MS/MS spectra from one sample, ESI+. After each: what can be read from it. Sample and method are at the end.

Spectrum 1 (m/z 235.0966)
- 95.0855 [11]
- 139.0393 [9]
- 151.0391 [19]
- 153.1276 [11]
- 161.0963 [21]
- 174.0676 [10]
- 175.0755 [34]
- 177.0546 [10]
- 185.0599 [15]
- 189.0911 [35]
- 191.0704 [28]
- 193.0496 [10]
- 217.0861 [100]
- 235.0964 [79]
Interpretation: Likely formula C13H14O4 ([M+H]+, ion C13H15O4+). Estimated probability 0.82. RT 4.2 min.
Assigned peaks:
95.0855 C7H11+
139.0393 C7H7O3+
151.0391 C8H7O3+
161.0963 C11H13O+
174.0676 C11H10O2+•
175.0755 C11H11O2+
177.0546 C10H9O3+
185.0599 C12H9O2+
189.0911 C12H13O2+
191.0704 C11H11O3+
193.0496 C10H9O4+
217.0861 C13H13O3+
235.0964 C13H15O4+ (precursor)

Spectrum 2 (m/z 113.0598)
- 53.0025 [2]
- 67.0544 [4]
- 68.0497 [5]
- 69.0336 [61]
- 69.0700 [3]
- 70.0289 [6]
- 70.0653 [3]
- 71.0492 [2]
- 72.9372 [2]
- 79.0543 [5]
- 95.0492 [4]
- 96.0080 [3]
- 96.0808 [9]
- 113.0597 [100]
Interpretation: Ion formula C6H9O2+; adduct and structure open. May be an in-source fragment. Estimated probability 1.00. RT 4.2 min.
Assigned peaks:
67.0544 C5H7+
69.0336 C4H5O+
69.0700 C5H9+
95.0492 C6H7O+
113.0597 C6H9O2+ (precursor)

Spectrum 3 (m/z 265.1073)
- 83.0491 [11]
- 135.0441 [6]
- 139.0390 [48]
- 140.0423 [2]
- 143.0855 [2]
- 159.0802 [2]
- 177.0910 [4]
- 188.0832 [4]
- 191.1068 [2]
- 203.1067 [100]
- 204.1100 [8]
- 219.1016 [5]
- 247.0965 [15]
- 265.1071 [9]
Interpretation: Ion formula C14H17O5+; adduct and structure open. Estimated probability 1.00. RT 4.3 min.
Assigned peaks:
83.0491 C5H7O+
135.0441 C8H7O2+
139.0390 C7H7O3+
177.0910 C11H13O2+
203.1067 C13H15O2+
219.1016 C13H15O3+
247.0965 C14H15O4+
265.1071 C14H17O5+ (precursor)

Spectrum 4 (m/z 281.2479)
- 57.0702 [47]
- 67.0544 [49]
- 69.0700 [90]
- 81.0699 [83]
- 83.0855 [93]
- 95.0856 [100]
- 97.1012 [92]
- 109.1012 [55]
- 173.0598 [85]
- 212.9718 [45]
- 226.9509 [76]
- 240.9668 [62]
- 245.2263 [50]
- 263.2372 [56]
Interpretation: Ion formula C18H33O2+; adduct and structure open. Class: Fatty Acyls. Estimated probability 1.00. RT 4.3 min.
Assigned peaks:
57.0702 C4H9+
67.0544 C5H7+
69.0700 C5H9+
81.0699 C6H9+
83.0855 C6H11+
95.0856 C7H11+
97.1012 C7H13+
109.1012 C8H13+
245.2263 C18H29+
263.2372 C18H31O+

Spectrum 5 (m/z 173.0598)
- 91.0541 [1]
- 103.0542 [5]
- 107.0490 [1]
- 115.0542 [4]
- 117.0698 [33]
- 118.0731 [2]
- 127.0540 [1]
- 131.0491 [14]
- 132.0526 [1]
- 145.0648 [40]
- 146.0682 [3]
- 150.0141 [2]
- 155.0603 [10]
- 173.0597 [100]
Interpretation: Ion formula C11H9O2+; adduct and structure open. Estimated probability 1.00. RT 4.3 min.
Assigned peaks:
103.0542 C8H7+
115.0542 C9H7+
117.0698 C9H9+
131.0491 C9H7O+
145.0648 C10H9O+
173.0597 C11H9O2+ (precursor)

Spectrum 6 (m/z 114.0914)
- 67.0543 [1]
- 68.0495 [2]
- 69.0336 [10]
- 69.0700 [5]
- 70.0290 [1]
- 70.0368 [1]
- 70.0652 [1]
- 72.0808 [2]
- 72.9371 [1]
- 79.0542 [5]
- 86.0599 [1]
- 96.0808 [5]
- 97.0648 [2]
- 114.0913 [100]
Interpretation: Ion formula C6H12NO+; adduct and structure open. Estimated probability 1.00. RT 4.3 min.
Assigned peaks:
67.0543 C5H7+
68.0495 C4H6N+
69.0336 C4H5O+
69.0700 C5H9+
70.0290 C3H4NO+
70.0652 C4H8N+
72.0808 C4H10N+
79.0542 C6H7+
86.0599 C4H8NO+
96.0808 C6H10N+
97.0648 C6H9O+
114.0913 C6H12NO+ (precursor)

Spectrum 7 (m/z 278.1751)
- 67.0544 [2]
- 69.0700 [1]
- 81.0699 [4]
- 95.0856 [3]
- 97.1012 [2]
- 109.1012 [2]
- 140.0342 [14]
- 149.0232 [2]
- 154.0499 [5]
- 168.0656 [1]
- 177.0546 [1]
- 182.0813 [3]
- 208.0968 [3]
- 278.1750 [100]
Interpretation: Likely formula C16H23NO3 ([M+H]+, ion C16H24NO3+). Estimated probability 0.90. RT 4.3 min.
Chance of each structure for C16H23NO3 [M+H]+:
Cordypyridone B, C=CC1(C)CC(C)CC(C)C1c1c(O)ccn(O)c1=O: 0.33
CC1CC(C)C2c3c(ccn(O)c3=O)OC(C)C2(C)C1: 0.16
C=CCC1CC(C)CC(C)C1c1c(O)ccn(O)c1=O: 0.12
Hypocrellutin A, CC1CC(C)C2c3c(ccn(O)c3=O)OC(C)(C1)C2C: 0.10
other: 0.29
Assigned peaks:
67.0544 C5H7+
69.0700 C5H9+
81.0699 C6H9+
95.0856 C7H11+
97.1012 C7H13+
109.1012 C8H13+
140.0342 C6H6NO3+
149.0232 C8H5O3+
154.0499 C7H8NO3+
168.0656 C8H10NO3+
177.0546 C10H9O3+
182.0813 C9H12NO3+
208.0968 C11H14NO3+
278.1750 C16H24NO3+ (precursor)

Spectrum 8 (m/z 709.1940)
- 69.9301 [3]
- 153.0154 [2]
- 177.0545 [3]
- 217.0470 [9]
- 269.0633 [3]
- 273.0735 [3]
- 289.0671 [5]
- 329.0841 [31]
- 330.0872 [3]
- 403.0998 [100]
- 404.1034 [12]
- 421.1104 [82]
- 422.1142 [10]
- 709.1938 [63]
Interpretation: Likely formula C30H38O18 ([M+Na]+, ion C30H38NaO18+). Class: Carboxylic acids and derivatives. Estimated probability 0.95. RT 4.3 min.
Chance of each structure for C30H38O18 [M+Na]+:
COc1cc(C=CC(=O)OCC2OC(COC(C)=O)(OC3OC(COC(C)=O)C(OC(C)=O)C(OC(C)=O)C3O)C(O)C2O)ccc1O (in silico): 0.09
COc1cc(C=CC(=O)OCC2OC(COC(C)=O)(OC3OC(COC(C)=O)C(OC(C)=O)C(O)C3OC(C)=O)C(O)C2O)ccc1O: 0.05
COc1cc(C=CC(=O)OC2C(O)C(CO)OC2(COC(C)=O)OC2OC(COC(C)=O)C(O)C(OC(C)=O)C2OC(C)=O)ccc1O: 0.04
other: 0.82
Assigned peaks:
217.0470 C10H10NaO4+
329.0841 C12H18NaO9+
403.0998 C18H20NaO9+
421.1104 C18H22NaO10+
709.1938 C30H38NaO18+ (precursor)

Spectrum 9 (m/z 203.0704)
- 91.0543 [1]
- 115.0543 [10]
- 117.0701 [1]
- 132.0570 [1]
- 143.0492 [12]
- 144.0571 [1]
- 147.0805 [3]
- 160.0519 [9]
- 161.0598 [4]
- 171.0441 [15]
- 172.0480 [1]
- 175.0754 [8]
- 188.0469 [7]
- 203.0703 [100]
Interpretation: Ion formula C12H11O3+; adduct and structure open. Estimated probability 1.00. RT 4.4 min.
Assigned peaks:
91.0543 C7H7+
115.0543 C9H7+
117.0701 C9H9+
143.0492 C10H7O+
147.0805 C10H11O+
160.0519 C10H8O2+•
161.0598 C10H9O2+
171.0441 C11H7O2+
175.0754 C11H11O2+
188.0469 C11H8O3+•
203.0703 C12H11O3+ (precursor)

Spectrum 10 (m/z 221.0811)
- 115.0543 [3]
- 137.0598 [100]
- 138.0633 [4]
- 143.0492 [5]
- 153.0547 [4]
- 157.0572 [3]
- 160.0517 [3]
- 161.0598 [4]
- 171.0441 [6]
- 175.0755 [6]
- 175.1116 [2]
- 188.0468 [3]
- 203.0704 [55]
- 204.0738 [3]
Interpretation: Ion formula C12H13O4+; adduct and structure open. Estimated probability 1.00. RT 4.4 min.
Assigned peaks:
137.0598 C8H9O2+
143.0492 C10H7O+
161.0598 C10H9O2+
171.0441 C11H7O2+
175.0755 C11H11O2+
203.0704 C12H11O3+

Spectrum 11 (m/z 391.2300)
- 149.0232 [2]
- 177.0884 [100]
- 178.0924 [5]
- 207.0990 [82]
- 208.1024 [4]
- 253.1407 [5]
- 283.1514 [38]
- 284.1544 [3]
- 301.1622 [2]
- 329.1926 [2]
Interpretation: Putatively Hexa(methoxymethyl)melamine (C15H30N6O6, [M+H]+): COCN(COC)c1nc(N(COC)COC)nc(N(COC)COC)n1. Class: Organic nitrogen compounds / Organonitrogen compounds. RT 4.4 min.
Assigned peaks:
177.0884 C7H9N6+
207.0990 C8H11N6O+
301.1622 C11H21N6O4+
329.1926 C13H25N6O4+

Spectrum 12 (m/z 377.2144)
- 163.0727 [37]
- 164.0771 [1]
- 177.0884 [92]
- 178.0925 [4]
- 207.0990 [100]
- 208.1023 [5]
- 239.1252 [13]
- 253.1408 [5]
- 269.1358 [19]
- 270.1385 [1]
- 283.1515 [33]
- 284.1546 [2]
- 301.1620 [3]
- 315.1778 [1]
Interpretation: C14H28N6O6, [M+H]+, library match (level 2). SMILES COCN(CO)c1nc(N(COC)COC)nc(N(COC)COC)n1. RT 4.4 min.
Assigned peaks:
163.0727 C6H7N6+
177.0884 C7H9N6+
207.0990 C8H11N6O+
283.1515 C11H19N6O3+
301.1620 C11H21N6O4+

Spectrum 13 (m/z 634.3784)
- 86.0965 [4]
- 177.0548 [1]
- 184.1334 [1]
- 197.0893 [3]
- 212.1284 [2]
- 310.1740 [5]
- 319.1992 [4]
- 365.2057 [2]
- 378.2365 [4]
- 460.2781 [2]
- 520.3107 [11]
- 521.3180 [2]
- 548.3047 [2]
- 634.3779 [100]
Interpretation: Likely formula C30H53N5O8 ([M+Na]+, ion C30H53N5NaO8+). Class: Peptidomimetics. Estimated probability 0.98. RT 4.4 min.
Assigned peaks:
86.0965 C5H12N+
177.0548 C10H9O3+
184.1334 C10H18NO2+
197.0893 C7H14N2NaO3+
212.1284 C11H18NO3+
310.1740 C13H25N3NaO4+
319.1992 C16H28N2NaO3+
365.2057 C17H30N2NaO5+
378.2365 C18H33N3NaO4+
520.3107 C24H43N5NaO6+
521.3180 C24H44N5NaO6+•
548.3047 C25H43N5NaO7+
634.3779 C30H53N5NaO8+ (precursor)

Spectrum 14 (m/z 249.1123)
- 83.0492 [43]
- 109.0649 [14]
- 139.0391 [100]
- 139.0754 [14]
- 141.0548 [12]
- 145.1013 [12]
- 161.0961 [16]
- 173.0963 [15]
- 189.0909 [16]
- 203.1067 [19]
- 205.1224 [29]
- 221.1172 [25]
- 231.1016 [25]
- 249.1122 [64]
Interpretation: Ion formula C14H17O4+; adduct and structure open. Estimated probability 1.00. RT 4.4 min.
Assigned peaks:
83.0492 C5H7O+
109.0649 C7H9O+
139.0391 C7H7O3+
139.0754 C8H11O2+
141.0548 C7H9O3+
145.1013 C11H13+
161.0961 C11H13O+
173.0963 C12H13O+
189.0909 C12H13O2+
203.1067 C13H15O2+
205.1224 C13H17O2+
221.1172 C13H17O3+
231.1016 C14H15O3+
249.1122 C14H17O4+ (precursor)

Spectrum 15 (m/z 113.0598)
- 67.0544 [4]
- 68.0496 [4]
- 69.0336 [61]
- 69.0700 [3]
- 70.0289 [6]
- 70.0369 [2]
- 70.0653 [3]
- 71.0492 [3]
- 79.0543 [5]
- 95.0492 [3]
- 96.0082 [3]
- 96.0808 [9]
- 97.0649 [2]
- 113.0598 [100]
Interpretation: Ion formula C6H9O2+; adduct and structure open. May be an in-source fragment. Estimated probability 1.00. RT 4.4 min.
Assigned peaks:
67.0544 C5H7+
69.0336 C4H5O+
69.0700 C5H9+
71.0492 C4H7O+
95.0492 C6H7O+
113.0598 C6H9O2+ (precursor)

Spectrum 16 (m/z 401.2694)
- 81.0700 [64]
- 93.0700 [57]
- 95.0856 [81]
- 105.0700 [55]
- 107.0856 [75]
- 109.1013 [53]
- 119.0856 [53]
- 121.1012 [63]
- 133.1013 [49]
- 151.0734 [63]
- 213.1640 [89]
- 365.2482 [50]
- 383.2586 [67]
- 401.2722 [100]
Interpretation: Level 3: related to the [M+H]+ ion of terpestacin, CC1=CCC2(C)C(=O)C(=O)C(=C(C)CO)C2CCC(C)C(O)CCC(C)=CCC1, with -H2 (-2.0157 Da). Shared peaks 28, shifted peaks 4. That gives C25H36O4 ([M+H]+). The formula is firmer than the structure. RT 4.4 min.
Assigned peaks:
81.0700 C6H9+
93.0700 C7H9+
95.0856 C7H11+
105.0700 C8H9+
107.0856 C8H11+
109.1013 C8H13+
119.0856 C9H11+
121.1012 C9H13+
133.1013 C10H13+
365.2482 C25H33O2+
383.2586 C25H35O3+
401.2722 C25H37O4+ (precursor)

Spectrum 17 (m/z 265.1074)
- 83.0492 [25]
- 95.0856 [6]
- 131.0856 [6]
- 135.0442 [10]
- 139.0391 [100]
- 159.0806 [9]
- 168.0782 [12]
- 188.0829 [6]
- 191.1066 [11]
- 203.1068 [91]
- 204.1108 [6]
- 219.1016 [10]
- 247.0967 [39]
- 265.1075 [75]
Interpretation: Ion formula C14H17O5+; adduct and structure open. Estimated probability 1.00. RT 4.4 min.
Assigned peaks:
83.0492 C5H7O+
95.0856 C7H11+
131.0856 C10H11+
135.0442 C8H7O2+
139.0391 C7H7O3+
159.0806 C11H11O+
168.0782 C9H12O3+•
191.1066 C12H15O2+
203.1068 C13H15O2+
219.1016 C13H15O3+
247.0967 C14H15O4+
265.1075 C14H17O5+ (precursor)

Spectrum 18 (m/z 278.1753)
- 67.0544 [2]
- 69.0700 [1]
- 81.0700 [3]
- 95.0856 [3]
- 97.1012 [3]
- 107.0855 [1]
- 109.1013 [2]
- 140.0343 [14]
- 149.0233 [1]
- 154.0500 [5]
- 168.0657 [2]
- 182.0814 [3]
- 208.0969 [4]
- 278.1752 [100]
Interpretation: Likely formula C16H23NO3 ([M+H]+, ion C16H24NO3+). Estimated probability 0.90. RT 4.5 min.
Chance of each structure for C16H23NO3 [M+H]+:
Cordypyridone B, C=CC1(C)CC(C)CC(C)C1c1c(O)ccn(O)c1=O: 0.33
CC1CC(C)C2c3c(ccn(O)c3=O)OC(C)C2(C)C1: 0.16
C=CCC1CC(C)CC(C)C1c1c(O)ccn(O)c1=O: 0.12
Hypocrellutin A, CC1CC(C)C2c3c(ccn(O)c3=O)OC(C)(C1)C2C: 0.10
other: 0.29
Assigned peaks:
67.0544 C5H7+
69.0700 C5H9+
81.0700 C6H9+
95.0856 C7H11+
97.1012 C7H13+
107.0855 C8H11+
109.1013 C8H13+
140.0343 C6H6NO3+
149.0233 C8H5O3+
154.0500 C7H8NO3+
168.0657 C8H10NO3+
182.0814 C9H12NO3+
208.0969 C11H14NO3+
278.1752 C16H24NO3+ (precursor)

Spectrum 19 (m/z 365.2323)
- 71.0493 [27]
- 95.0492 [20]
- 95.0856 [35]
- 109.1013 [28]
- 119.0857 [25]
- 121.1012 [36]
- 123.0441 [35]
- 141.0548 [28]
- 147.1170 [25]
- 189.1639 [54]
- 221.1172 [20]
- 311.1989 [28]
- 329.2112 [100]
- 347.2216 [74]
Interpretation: Ion formula C21H33O5+; adduct and structure open. Estimated probability 1.00. RT 4.5 min.
Assigned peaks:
71.0493 C4H7O+
95.0492 C6H7O+
95.0856 C7H11+
109.1013 C8H13+
119.0857 C9H11+
121.1012 C9H13+
123.0441 C7H7O2+
141.0548 C7H9O3+
147.1170 C11H15+
189.1639 C14H21+
221.1172 C13H17O3+
329.2112 C21H29O3+
347.2216 C21H31O4+

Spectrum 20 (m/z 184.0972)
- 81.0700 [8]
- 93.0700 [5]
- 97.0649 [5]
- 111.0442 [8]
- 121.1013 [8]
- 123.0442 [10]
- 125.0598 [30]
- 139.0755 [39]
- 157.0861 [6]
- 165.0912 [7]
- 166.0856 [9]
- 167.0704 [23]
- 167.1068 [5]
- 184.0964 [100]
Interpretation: Ion formula C9H14NO3+; adduct and structure open. Estimated probability 1.00. RT 4.5 min.
Assigned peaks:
81.0700 C6H9+
93.0700 C7H9+
97.0649 C6H9O+
111.0442 C6H7O2+
123.0442 C7H7O2+
125.0598 C7H9O2+
139.0755 C8H11O2+
157.0861 C8H13O3+
166.0856 C9H12NO2+
167.0704 C9H11O3+
184.0964 C9H14NO3+ (precursor)

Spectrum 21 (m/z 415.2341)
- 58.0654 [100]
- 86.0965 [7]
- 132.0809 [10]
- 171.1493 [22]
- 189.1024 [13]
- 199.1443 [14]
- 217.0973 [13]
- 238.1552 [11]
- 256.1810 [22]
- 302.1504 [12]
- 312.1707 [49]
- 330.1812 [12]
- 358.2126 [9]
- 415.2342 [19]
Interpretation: [M+H]+ of Tentoxin (C22H30N4O4); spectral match. CC(C)CC1NC(=O)C(C)N(C)C(=O)CNC(=O)C(=Cc2ccccc2)N(C)C1=O A positional isomer or stereoisomer could give the same spectrum. (Organic acids and derivatives / Carboxylic acids and derivatives). RT 4.5 min.
Assigned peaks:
58.0654 C3H8N+
86.0965 C5H12N+
132.0809 C9H10N+
171.1493 C9H19N2O+
189.1024 C11H13N2O+
199.1443 C10H19N2O2+
217.0973 C12H13N2O2+
238.1552 C12H20N3O2+
256.1810 C16H22N3+
302.1504 C16H20N3O3+
312.1707 C18H22N3O2+
330.1812 C18H24N3O3+
358.2126 C20H28N3O3+
415.2342 C22H31N4O4+ (precursor)

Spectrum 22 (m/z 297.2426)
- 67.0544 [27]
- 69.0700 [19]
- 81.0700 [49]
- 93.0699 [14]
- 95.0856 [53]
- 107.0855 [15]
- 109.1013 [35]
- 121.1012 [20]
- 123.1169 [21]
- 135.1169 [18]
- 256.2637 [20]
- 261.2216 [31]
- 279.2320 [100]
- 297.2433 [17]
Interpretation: Ion formula C18H33O3+; adduct and structure open. Estimated probability 1.00. RT 4.6 min.
Assigned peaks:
67.0544 C5H7+
69.0700 C5H9+
81.0700 C6H9+
93.0699 C7H9+
95.0856 C7H11+
107.0855 C8H11+
109.1013 C8H13+
121.1012 C9H13+
123.1169 C9H15+
135.1169 C10H15+
261.2216 C18H29O+
279.2320 C18H31O2+
297.2433 C18H33O3+ (precursor)

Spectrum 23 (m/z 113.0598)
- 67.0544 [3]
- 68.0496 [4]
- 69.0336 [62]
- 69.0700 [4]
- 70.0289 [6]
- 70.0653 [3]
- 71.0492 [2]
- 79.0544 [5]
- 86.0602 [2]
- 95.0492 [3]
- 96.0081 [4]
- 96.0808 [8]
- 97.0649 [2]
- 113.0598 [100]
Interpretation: Ion formula C6H9O2+; adduct and structure open. May be an in-source fragment. Estimated probability 1.00. RT 4.6 min.
Assigned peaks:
67.0544 C5H7+
69.0336 C4H5O+
69.0700 C5H9+
95.0492 C6H7O+
113.0598 C6H9O2+ (precursor)

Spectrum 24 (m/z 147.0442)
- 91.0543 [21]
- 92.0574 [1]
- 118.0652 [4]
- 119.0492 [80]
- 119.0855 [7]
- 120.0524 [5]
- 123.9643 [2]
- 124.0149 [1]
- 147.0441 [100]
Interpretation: Ion formula C9H7O2+; adduct and structure open. Estimated probability 1.00. RT 4.6 min.
Assigned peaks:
91.0543 C7H7+
119.0492 C8H7O+
147.0441 C9H7O2+ (precursor)

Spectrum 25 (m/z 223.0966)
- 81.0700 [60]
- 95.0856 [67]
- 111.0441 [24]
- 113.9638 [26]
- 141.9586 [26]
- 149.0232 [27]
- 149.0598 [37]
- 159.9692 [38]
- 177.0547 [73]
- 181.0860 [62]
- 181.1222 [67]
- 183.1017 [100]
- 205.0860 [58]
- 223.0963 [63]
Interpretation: Ion formula C12H15O4+; adduct and structure open. Estimated probability 1.00. RT 4.7 min.
Assigned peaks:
81.0700 C6H9+
95.0856 C7H11+
111.0441 C6H7O2+
149.0232 C8H5O3+
149.0598 C9H9O2+
177.0547 C10H9O3+
181.0860 C10H13O3+
205.0860 C12H13O3+
223.0963 C12H15O4+ (precursor)

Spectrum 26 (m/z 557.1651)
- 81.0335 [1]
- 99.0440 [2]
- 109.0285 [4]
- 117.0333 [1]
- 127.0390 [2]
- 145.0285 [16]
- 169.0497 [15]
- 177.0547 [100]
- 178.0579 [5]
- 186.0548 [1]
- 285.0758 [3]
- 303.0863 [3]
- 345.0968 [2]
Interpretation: Ion formula C28H29O12+; adduct and structure open. Class: Cinnamic acids and derivatives. Estimated probability 0.91. RT 4.7 min.
Assigned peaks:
145.0285 C9H5O2+
169.0497 C8H9O4+
177.0547 C10H9O3+

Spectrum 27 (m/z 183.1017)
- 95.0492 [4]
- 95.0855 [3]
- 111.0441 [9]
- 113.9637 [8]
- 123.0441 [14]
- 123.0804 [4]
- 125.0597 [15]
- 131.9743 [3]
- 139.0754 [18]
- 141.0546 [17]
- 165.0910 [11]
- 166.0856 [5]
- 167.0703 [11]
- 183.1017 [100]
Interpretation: Ion formula C10H15O3+; adduct and structure open. Estimated probability 1.00. RT 4.8 min.
Assigned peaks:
95.0492 C6H7O+
95.0855 C7H11+
111.0441 C6H7O2+
123.0441 C7H7O2+
123.0804 C8H11O+
125.0597 C7H9O2+
139.0754 C8H11O2+
141.0546 C7H9O3+
165.0910 C10H13O2+
167.0703 C9H11O3+
183.1017 C10H15O3+ (precursor)

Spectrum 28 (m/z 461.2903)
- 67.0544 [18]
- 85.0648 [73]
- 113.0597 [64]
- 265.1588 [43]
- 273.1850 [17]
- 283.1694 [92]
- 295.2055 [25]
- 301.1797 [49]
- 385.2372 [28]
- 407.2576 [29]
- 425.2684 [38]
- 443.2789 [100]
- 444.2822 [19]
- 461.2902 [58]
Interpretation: Ion formula C27H41O6+; adduct and structure open. Estimated probability 1.00. RT 4.8 min.
Assigned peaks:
67.0544 C5H7+
85.0648 C5H9O+
113.0597 C6H9O2+
273.1850 C18H25O2+
283.1694 C19H23O2+
295.2055 C21H27O+
301.1797 C19H25O3+
385.2372 C24H33O4+
407.2576 C27H35O3+
425.2684 C27H37O4+
443.2789 C27H39O5+
461.2902 C27H41O6+ (precursor)

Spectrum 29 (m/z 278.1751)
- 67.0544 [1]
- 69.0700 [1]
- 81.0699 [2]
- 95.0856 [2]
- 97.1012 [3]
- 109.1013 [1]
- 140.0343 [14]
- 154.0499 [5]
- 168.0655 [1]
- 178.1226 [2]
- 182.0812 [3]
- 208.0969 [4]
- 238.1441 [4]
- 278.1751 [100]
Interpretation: Likely formula C16H23NO3 ([M+H]+, ion C16H24NO3+). Estimated probability 0.90. RT 4.8 min.
Chance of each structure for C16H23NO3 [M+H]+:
Cordypyridone B, C=CC1(C)CC(C)CC(C)C1c1c(O)ccn(O)c1=O: 0.33
CC1CC(C)C2c3c(ccn(O)c3=O)OC(C)C2(C)C1: 0.16
C=CCC1CC(C)CC(C)C1c1c(O)ccn(O)c1=O: 0.12
Hypocrellutin A, CC1CC(C)C2c3c(ccn(O)c3=O)OC(C)(C1)C2C: 0.10
other: 0.29
Assigned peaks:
67.0544 C5H7+
69.0700 C5H9+
81.0699 C6H9+
95.0856 C7H11+
97.1012 C7H13+
109.1013 C8H13+
140.0343 C6H6NO3+
154.0499 C7H8NO3+
168.0655 C8H10NO3+
178.1226 C11H16NO+
182.0812 C9H12NO3+
208.0969 C11H14NO3+
238.1441 C13H20NO3+
278.1751 C16H24NO3+ (precursor)

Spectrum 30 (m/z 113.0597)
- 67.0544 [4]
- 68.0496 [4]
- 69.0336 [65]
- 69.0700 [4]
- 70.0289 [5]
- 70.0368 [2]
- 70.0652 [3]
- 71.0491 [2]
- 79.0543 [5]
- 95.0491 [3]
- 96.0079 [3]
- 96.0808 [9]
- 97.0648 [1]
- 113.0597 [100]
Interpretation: Ion formula C6H9O2+; adduct and structure open. May be an in-source fragment. Estimated probability 1.00. RT 4.8 min.
Assigned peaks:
67.0544 C5H7+
69.0336 C4H5O+
69.0700 C5H9+
95.0491 C6H7O+
113.0597 C6H9O2+ (precursor)

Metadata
Mass spectrometer: Q Exactive
Sample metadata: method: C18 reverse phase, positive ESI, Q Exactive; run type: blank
Study: Chemical and Genetic Fungal Diversity
